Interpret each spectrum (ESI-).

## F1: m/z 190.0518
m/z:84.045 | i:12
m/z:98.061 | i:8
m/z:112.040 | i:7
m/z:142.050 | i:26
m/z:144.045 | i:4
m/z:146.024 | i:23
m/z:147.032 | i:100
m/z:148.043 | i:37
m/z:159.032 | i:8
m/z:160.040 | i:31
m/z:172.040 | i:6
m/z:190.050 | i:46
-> The ion is C10H8NO3-. It comes off at 348 s. Energy setting: 35.
Peak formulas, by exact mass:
  190.050 C10H8NO3- (precursor)
  172.040 C10H6NO2-
  160.040 C9H6NO2-
  147.032 C8H5NO2-•
  144.045 C9H6NO-

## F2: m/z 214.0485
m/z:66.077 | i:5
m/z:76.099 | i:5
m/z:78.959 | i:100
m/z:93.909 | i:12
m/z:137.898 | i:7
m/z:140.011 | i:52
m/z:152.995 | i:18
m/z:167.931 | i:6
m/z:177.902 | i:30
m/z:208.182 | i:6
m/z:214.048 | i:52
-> The ion is C5H13NO6P-. Class: Glycerophospholipids. It comes off at 348 s. Energy setting: 35.
Peak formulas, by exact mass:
  214.048 C5H13NO6P- (precursor)
  152.995 C3H6O5P-
  140.011 C2H7NO4P-
  78.959 O3P-

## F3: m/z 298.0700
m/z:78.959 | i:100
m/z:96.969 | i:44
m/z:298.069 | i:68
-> The ion is C9H17NO8P-. Class: Carboxylic acids and derivatives. It comes off at 349 s. Energy setting: 35.
Peak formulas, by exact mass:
  298.069 C9H17NO8P- (precursor)
  96.969 H2O4P-
  78.959 O3P-

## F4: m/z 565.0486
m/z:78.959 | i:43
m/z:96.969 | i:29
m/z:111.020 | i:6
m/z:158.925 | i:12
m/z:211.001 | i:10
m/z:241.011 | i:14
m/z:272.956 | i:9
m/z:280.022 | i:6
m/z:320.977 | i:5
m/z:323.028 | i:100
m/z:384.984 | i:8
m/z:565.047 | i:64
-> Putatively Uridine diphosphate glucose (C15H24N2O17P2, [M-H]-): O=c1nc(O)ccn1C1OC(COP(=O)(O)OP(=O)(O)OC2OC(CO)C(O)C(O)C2O)C(O)C1O Regioisomers cannot be ruled out by MS2. (Nucleosides, nucleotides, and analogues > Pyrimidine nucleotides). It comes off at 353 s. Energy setting: 35.
Peak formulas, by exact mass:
  565.047 C15H23N2O17P2- (precursor)
  384.984 C9H11N2O11P2-
  320.977 C6H11O11P2-
  280.022 C8H11NO8P-
  241.011 C6H10O8P-
  211.001 C5H8O7P-
  111.020 C4H3N2O2-
  96.969 H2O4P-
  78.959 O3P-

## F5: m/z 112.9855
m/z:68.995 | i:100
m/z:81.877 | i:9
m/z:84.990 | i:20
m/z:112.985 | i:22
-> Likely formula C2HF3O2 ([M-H]-, ion C2F3O2-). Class: Carboxylic acids and derivatives. It comes off at 349 s. Energy setting: 35.
Ranked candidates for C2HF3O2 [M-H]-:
  Trifluoroacetic acid, O=C(O)C(F)(F)F: 49%
  2,2-difluoro-2-hydroxyacetyl fluoride, O=C(F)C(O)(F)F: 19%
  not listed: 32%
Peak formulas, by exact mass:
  112.985 C2F3O2- (precursor)
  84.990 CF3O-
  68.995 CF3-

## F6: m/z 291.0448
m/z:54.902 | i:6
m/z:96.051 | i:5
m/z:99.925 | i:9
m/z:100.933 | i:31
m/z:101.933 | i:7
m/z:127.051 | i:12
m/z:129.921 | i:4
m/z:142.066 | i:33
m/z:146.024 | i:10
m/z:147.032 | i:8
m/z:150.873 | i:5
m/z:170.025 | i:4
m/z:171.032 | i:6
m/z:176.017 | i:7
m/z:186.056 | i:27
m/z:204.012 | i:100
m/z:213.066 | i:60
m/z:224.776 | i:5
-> Formula C13H12N2O4S ([M-H]-), rings plus double bonds: 9. No structure assigned. It comes off at 350 s. Energy setting: 35.
Peak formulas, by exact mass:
  213.066 C12H9N2O2-
  204.012 C10H6NO2S-
  186.056 C11H8NO2-
  176.017 C9H6NOS-
  142.066 C10H8N-
  127.051 C5H7N2O2-

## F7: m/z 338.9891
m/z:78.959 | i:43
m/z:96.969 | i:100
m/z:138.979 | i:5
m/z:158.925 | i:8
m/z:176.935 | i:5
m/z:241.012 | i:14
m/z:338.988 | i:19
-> Likely formula C6H14O12P2 ([M-H]-, ion C6H13O12P2-). It comes off at 348 s. Energy setting: 35.
Ranked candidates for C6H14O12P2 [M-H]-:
  Fosfructose, O=P(O)(O)OCC1OC(O)(COP(=O)(O)O)C(O)C1O: 30%
  1,6-di-O-phosphono-fructose, O=C(COP(=O)(O)O)C(O)C(O)C(O)COP(=O)(O)O: 14%
  Fructose 2,6-bisphosphate, O=P(O)(O)OCC1OC(CO)(OP(=O)(O)O)C(O)C1O: 13%
  not listed: 43%
Peak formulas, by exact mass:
  338.988 C6H13O12P2- (precursor)
  241.012 C6H10O8P-
  138.979 C2H4O5P-
  96.969 H2O4P-
  78.959 O3P-

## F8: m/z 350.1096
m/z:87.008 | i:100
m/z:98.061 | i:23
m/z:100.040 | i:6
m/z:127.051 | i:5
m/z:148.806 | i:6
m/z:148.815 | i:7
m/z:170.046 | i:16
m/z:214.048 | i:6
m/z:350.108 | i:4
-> Likely formula C13H21NO10 ([M-H]-, ion C13H20NO10-). Class: Organooxygen compounds. It comes off at 350 s. Energy setting: 35.
Ranked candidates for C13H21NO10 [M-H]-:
  N-Acetyl-9-O-acetylneuraminic acid, CC(=O)NC1C(O)CC(O)(C(=O)O)OC1C(O)C(O)COC(C)=O: 49%
  7-O-Acetyl-N-acetylneuraminic acid, CC(=O)NC1C(O)CC(O)(C(=O)O)OC1C(OC(C)=O)C(O)CO: 11%
  CC(=O)NC1C(OC(C)=O)CC(O)(C(=O)O)OC1C(O)C(O)CO: 6%
  CC(=O)NC1C(O)CC(O)(C(=O)O)OC1C(O)C(CO)OC(C)=O: 4%
  not listed: 30%
Peak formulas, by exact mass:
  350.108 C13H20NO10- (precursor)
  170.046 C7H8NO4-
  100.040 C4H6NO2-
  98.061 C5H8NO-
  87.008 C3H3O3-

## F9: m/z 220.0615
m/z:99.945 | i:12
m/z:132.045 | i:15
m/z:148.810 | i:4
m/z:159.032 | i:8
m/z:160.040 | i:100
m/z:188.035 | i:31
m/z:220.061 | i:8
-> The ion is C11H10NO4-. It comes off at 346 s. Energy setting: 35.
Peak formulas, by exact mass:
  220.061 C11H10NO4- (precursor)
  188.035 C10H6NO3-
  160.040 C9H6NO2-
  132.045 C8H6NO-

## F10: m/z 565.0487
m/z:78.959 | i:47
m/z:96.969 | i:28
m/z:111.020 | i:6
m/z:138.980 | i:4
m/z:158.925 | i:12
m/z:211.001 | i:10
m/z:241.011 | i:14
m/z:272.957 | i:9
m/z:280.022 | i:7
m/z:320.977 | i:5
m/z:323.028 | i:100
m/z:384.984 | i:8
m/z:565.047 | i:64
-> C15H24N2O17P2, seen as [M-H]-. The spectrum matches Uridine diphosphate glucose, O=c1nc(O)ccn1C1OC(COP(=O)(O)OP(=O)(O)OC2OC(CO)C(O)C(O)C2O)C(O)C1O (MSI level 2). No standard was run, so an isomer is possible. Belongs to Nucleosides, nucleotides, and analogues / Pyrimidine nucleotides. It comes off at 347 s. Energy setting: 35.
Peak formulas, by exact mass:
  565.047 C15H23N2O17P2- (precursor)
  384.984 C9H11N2O11P2-
  320.977 C6H11O11P2-
  280.022 C8H11NO8P-
  241.011 C6H10O8P-
  211.001 C5H8O7P-
  138.980 C2H4O5P-
  111.020 C4H3N2O2-
  96.969 H2O4P-
  78.959 O3P-

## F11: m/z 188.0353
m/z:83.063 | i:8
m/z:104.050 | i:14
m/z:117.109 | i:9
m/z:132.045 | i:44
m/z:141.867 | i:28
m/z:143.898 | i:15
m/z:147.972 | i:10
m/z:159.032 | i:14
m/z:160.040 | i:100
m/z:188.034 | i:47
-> Likely formula C10H7NO3 ([M-H]-, ion C10H6NO3-). It comes off at 348 s. Energy setting: 35.
Ranked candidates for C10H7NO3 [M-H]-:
  [1,3]Dioxolo[4,5-g]isoquinolin-5(6H)-one, O=c1[nH]ccc2cc3c(cc12)OCO3: 7%
  5H-[1,3]dioxolo[4,5-g]quinolin-8-one, O=c1cc[nH]c2cc3c(cc12)OCO3: 4%
  not listed: 89%
Peak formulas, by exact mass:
  188.034 C10H6NO3- (precursor)
  160.040 C9H6NO2-
  159.032 C9H5NO2-•
  132.045 C8H6NO-
  104.050 C7H6N-

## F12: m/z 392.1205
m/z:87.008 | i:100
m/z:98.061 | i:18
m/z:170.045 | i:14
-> Likely formula C15H23NO11 ([M-H]-, ion C15H22NO11-). Class: Organooxygen compounds. It comes off at 351 s. Energy setting: 35.
Ranked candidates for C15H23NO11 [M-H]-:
  CC(=O)NC1C(O)CC(O)(C(=O)O)OC1C(O)C(COC(C)=O)OC(C)=O: 18%
  CC(=O)NC1C(O)CC(O)(C(=O)O)OC1C(OC(C)=O)C(O)COC(C)=O: 12%
  CC(=O)NC(C(O)CC(=O)C(=O)O)C(O)C(OC(C)=O)C(O)COC(C)=O: 3%
  not listed: 67%
Peak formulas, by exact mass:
  170.045 C7H8NO4-
  98.061 C5H8NO-
  87.008 C3H3O3-

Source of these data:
Organism or sample type: Homo sapiens
Instrument: Thermo Fusion Tribrid Orbitrap
Sample metadata: clinical group: non-IBD control; treatment: none (non-IBD control); material: colon biopsy; chromatography: Reversed phase; ACQUITY UPLC CSH C18 (100 x 1 mm, 1.7 um); sample source: Biopsy; factor: Control
Title: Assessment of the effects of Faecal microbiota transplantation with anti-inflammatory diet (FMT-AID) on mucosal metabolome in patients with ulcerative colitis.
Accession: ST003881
